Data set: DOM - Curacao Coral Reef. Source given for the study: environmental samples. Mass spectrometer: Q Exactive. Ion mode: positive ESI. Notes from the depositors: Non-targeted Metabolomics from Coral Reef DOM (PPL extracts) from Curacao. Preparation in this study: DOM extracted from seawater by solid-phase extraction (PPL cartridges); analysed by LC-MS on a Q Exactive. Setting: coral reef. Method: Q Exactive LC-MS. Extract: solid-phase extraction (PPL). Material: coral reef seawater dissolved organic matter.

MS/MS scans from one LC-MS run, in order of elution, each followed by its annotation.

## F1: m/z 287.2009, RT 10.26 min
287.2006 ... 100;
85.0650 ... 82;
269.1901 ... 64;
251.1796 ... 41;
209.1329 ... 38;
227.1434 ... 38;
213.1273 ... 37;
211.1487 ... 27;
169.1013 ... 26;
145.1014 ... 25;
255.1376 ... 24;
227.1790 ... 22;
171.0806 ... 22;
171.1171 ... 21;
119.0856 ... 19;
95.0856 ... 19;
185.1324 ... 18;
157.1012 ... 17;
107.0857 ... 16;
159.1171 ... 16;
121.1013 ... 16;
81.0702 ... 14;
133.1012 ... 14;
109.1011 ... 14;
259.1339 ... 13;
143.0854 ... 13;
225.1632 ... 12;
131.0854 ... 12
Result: Fragment formulas: 269.1901 C19H25O+, 251.1796 C19H23+, 209.1329 C16H17+, 85.0650 C5H9O+. Composition C19H27O2+; not identified further. Estimated probability 1.00.

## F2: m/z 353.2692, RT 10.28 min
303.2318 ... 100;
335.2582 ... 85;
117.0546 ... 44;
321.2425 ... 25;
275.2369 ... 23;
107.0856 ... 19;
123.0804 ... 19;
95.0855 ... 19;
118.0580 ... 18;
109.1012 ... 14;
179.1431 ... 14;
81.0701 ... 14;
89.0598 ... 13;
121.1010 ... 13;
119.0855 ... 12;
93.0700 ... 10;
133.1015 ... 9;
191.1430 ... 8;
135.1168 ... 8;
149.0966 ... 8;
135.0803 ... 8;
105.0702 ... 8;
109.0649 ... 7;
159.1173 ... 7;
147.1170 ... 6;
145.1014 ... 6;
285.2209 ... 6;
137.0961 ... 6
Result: Main product ions: 335.2582 C21H35O3+, 321.2425 C20H33O3+, 303.2318 C20H31O2+, 117.0546 C5H9O3+. C21H37O4+; most likely C21H36O4 as [M+H]+. No structure assigned. Estimated probability 0.97.
Chance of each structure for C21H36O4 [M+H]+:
- 7% CCCCCC1(O)C(C)=C(C)C(=O)C1CCCCCCCC(=O)OC
- 4% CCCCC1C(=O)C(C)=C(C)C1(O)CCCCCCCCC(=O)OC
- 89% not listed

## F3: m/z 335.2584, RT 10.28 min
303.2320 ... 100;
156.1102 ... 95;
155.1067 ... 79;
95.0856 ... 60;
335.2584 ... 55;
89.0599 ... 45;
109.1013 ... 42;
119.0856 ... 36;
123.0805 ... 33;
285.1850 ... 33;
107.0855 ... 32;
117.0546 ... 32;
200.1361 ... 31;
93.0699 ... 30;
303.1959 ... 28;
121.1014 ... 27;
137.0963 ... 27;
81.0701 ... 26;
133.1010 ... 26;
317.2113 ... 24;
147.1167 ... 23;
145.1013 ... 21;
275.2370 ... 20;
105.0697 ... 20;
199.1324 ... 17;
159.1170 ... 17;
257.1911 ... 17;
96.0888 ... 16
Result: Main product ions: 303.2320 C20H31O2+, 155.1067 C9H15O2+. Composition C21H35O3+; not identified further. Estimated probability 0.97.

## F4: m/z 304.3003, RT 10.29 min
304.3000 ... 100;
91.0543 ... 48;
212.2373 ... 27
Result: Assigned ions: 212.2373 C14H30N+, 91.0543 C7H7+. Composition C21H38N+; not identified further. Class: Benzene and substituted derivatives. Estimated probability 1.00.

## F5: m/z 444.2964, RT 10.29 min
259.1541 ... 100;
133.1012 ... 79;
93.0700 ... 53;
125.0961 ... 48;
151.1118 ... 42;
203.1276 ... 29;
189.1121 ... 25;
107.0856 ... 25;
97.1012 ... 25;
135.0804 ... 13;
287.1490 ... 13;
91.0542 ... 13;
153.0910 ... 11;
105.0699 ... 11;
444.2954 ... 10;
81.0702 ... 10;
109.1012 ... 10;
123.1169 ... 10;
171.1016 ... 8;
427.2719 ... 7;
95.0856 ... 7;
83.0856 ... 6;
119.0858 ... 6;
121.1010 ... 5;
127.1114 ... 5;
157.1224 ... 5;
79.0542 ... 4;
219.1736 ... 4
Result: Fragment formulas: 259.1541 C13H23O5+, 133.1012 C10H13+, 125.0961 C8H13O+, 93.0700 C7H9+. Best ion formula, uncertain: C23H42NO7+. Estimated probability 0.54.
